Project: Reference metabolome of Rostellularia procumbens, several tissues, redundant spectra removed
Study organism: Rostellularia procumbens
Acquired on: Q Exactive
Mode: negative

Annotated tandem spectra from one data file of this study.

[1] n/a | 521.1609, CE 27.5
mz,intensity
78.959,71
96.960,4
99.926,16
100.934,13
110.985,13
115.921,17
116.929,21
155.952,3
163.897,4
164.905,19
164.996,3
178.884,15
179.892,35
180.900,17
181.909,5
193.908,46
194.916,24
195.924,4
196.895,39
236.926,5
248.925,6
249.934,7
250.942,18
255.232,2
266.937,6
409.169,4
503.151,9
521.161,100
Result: Not annotated.

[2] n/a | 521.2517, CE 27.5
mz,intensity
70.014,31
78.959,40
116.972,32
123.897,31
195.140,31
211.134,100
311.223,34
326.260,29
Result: Unknown.

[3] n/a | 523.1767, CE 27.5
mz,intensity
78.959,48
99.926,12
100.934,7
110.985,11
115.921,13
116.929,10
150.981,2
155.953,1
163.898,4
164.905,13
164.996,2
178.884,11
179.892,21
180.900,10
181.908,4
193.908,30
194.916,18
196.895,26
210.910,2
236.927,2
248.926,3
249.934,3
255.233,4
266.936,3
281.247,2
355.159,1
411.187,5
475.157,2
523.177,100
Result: Not annotated.

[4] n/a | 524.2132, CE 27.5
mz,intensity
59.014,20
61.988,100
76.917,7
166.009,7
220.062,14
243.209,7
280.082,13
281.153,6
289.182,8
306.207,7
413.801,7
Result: Not annotated.

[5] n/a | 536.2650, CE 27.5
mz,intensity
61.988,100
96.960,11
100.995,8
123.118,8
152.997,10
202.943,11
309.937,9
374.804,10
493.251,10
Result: No annotation.

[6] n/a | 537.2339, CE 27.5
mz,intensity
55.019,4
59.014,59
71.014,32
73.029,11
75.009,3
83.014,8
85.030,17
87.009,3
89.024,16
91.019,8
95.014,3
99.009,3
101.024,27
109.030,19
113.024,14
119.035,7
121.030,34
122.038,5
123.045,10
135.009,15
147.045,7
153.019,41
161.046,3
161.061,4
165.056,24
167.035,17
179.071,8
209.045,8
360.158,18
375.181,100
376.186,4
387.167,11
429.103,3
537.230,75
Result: Unknown.

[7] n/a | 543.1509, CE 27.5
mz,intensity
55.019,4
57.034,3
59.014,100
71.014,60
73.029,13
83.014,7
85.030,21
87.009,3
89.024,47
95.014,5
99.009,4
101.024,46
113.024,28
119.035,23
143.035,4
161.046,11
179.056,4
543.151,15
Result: Ion C27H27O12-, likely [M-H]- of C27H28O12; structure open.
Annotated peaks: m/z 55.019 C3H3O-; m/z 59.014 C2H3O2-; m/z 71.014 C3H3O2-; m/z 73.029 C3H5O2-; m/z 83.014 C4H3O2-; m/z 85.030 C4H5O2-; m/z 89.024 C3H5O3-; m/z 95.014 C5H3O2-; m/z 99.009 C4H3O3-; m/z 101.024 C4H5O3-; m/z 113.024 C5H5O3-; m/z 119.035 C4H7O4-; m/z 143.035 C6H7O4-; m/z 161.046 C6H9O5-; m/z 543.151 C27H27O12- precursor

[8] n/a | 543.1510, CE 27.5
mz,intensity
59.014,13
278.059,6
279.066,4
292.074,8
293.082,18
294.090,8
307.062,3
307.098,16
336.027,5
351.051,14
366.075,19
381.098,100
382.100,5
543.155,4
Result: Ion C27H27O12-, likely [M-H]- of C27H28O12; structure open.
Annotated peaks: m/z 59.014 C2H3O2-; m/z 279.066 C17H11O4-; m/z 293.082 C18H13O4-; m/z 307.098 C19H15O4-; m/z 351.051 C19H11O7-; m/z 366.075 C20H14O7-•; m/z 381.098 C21H17O7-; m/z 543.155 C27H27O12- precursor

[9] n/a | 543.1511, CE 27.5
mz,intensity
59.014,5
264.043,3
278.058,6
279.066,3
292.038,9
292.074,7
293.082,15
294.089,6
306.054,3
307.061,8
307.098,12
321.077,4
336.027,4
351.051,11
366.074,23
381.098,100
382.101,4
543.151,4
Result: Ion C27H27O12-, likely [M-H]- of C27H28O12; structure open.
Annotated peaks: m/z 59.014 C2H3O2-; m/z 293.082 C18H13O4-; m/z 307.061 C18H11O5-; m/z 307.098 C19H15O4-; m/z 321.077 C19H13O5-; m/z 351.051 C19H11O7-; m/z 366.074 C20H14O7-•; m/z 381.098 C21H17O7-; m/z 543.151 C27H27O12- precursor

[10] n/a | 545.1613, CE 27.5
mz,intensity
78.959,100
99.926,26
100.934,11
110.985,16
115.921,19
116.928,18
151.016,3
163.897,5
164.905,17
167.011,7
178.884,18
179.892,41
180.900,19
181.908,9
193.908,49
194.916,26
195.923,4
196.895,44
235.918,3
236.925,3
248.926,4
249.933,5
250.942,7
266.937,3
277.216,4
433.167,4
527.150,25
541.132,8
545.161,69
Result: Unassigned.

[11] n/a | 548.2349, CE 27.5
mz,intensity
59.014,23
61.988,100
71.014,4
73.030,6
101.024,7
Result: Tentative composition C24H38NO13-.
Annotated peaks: m/z 59.014 C2H3O2-; m/z 73.030 C3H5O2-; m/z 101.024 C4H5O3-

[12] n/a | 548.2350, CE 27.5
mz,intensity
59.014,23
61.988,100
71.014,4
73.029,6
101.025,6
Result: Tentative composition C24H38NO13-.
Annotated peaks: m/z 59.014 C2H3O2-; m/z 73.029 C3H5O2-; m/z 101.025 C4H5O3-

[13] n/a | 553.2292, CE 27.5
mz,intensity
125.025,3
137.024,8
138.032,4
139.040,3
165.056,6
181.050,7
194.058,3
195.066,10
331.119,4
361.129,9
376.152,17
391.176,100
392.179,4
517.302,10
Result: Ion C27H37O12-, likely [M-H]- of C27H38O12; structure open. Likely class: Lignan glycosides.
Annotated peaks: m/z 137.024 C7H5O3-; m/z 165.056 C9H9O3-; m/z 181.050 C9H9O4-; m/z 195.066 C10H11O4-; m/z 331.119 C18H19O6-; m/z 361.129 C19H21O7-; m/z 376.152 C20H24O7-•; m/z 391.176 C21H27O7-

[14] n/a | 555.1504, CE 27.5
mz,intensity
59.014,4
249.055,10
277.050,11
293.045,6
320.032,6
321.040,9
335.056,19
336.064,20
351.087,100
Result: Ion C28H27O12-, likely [M-H]- of C28H28O12; structure open. Likely class: Lignan glycosides.
Annotated peaks: m/z 59.014 C2H3O2-; m/z 249.055 C16H9O3-; m/z 277.050 C17H9O4-; m/z 293.045 C17H9O5-; m/z 335.056 C19H11O6-; m/z 336.064 C19H12O6-•; m/z 351.087 C20H15O6-

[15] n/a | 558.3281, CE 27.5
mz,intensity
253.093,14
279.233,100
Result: Unassigned.

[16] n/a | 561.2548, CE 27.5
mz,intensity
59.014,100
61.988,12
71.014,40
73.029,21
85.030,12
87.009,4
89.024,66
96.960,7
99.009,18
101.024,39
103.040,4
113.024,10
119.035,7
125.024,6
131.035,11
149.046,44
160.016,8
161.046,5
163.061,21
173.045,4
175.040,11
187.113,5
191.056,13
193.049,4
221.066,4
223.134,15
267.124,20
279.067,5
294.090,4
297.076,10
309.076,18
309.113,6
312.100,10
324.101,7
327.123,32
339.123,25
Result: Ion formula C26H41O13-; adduct and structure open.
Annotated peaks: m/z 59.014 C2H3O2-; m/z 71.014 C3H3O2-; m/z 73.029 C3H5O2-; m/z 85.030 C4H5O2-; m/z 87.009 C3H3O3-; m/z 89.024 C3H5O3-; m/z 99.009 C4H3O3-; m/z 101.024 C4H5O3-; m/z 103.040 C4H7O3-; m/z 113.024 C5H5O3-; m/z 119.035 C4H7O4-; m/z 125.024 C6H5O3-; m/z 131.035 C5H7O4-; m/z 149.046 C5H9O5-; m/z 161.046 C6H9O5-; m/z 163.061 C6H11O5-; m/z 175.040 C10H7O3-; m/z 187.113 C13H15O-; m/z 191.056 C7H11O6-; m/z 221.066 C8H13O7-; m/z 223.134 C13H19O3-; m/z 267.124 C14H19O5-; m/z 279.067 C17H11O4-; m/z 297.076 C17H13O5-

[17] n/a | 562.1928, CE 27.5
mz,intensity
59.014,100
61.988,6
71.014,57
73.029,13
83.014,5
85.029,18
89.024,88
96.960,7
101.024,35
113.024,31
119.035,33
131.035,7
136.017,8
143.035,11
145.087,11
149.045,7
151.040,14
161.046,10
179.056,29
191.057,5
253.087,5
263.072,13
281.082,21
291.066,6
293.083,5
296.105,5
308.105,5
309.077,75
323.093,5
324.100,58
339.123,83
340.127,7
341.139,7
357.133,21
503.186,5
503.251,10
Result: Tentative composition C27H32NO12-.
Annotated peaks: m/z 59.014 C2H3O2-; m/z 71.014 C3H3O2-; m/z 73.029 C3H5O2-; m/z 83.014 C4H3O2-; m/z 85.029 C4H5O2-; m/z 89.024 C3H5O3-; m/z 101.024 C4H5O3-; m/z 113.024 C5H5O3-; m/z 119.035 C4H7O4-; m/z 131.035 C5H7O4-; m/z 143.035 C6H7O4-; m/z 145.087 C7H13O3-; m/z 149.045 C5H9O5-; m/z 151.040 C8H7O3-; m/z 161.046 C6H9O5-; m/z 179.056 C6H11O6-; m/z 191.057 C7H11O6-; m/z 253.087 C16H13O3-; m/z 263.072 C17H11O3-; m/z 281.082 C17H13O4-; m/z 291.066 C18H11O4-; m/z 293.083 C18H13O4-; m/z 309.077 C18H13O5-; m/z 323.093 C19H15O5-; m/z 324.100 C19H16O5-•; m/z 339.123 C20H19O5-

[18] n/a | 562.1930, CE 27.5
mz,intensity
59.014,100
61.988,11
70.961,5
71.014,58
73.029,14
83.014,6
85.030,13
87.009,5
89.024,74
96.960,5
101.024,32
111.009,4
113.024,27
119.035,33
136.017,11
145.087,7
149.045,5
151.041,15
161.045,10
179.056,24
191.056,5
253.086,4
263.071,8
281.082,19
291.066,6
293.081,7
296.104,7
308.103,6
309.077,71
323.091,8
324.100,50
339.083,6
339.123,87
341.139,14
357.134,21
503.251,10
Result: Tentative composition C27H32NO12-.
Annotated peaks: m/z 59.014 C2H3O2-; m/z 71.014 C3H3O2-; m/z 73.029 C3H5O2-; m/z 83.014 C4H3O2-; m/z 85.030 C4H5O2-; m/z 87.009 C3H3O3-; m/z 89.024 C3H5O3-; m/z 101.024 C4H5O3-; m/z 111.009 C5H3O3-; m/z 113.024 C5H5O3-; m/z 119.035 C4H7O4-; m/z 136.017 C7H4O3-•; m/z 145.087 C7H13O3-; m/z 149.045 C5H9O5-; m/z 151.041 C8H7O3-; m/z 161.045 C6H9O5-; m/z 179.056 C6H11O6-; m/z 191.056 C7H11O6-; m/z 263.071 C17H11O3-; m/z 281.082 C17H13O4-; m/z 293.081 C18H13O4-; m/z 309.077 C18H13O5-; m/z 324.100 C19H16O5-•; m/z 339.123 C20H19O5-; m/z 341.139 C20H21O5-; m/z 357.134 C20H21O6-
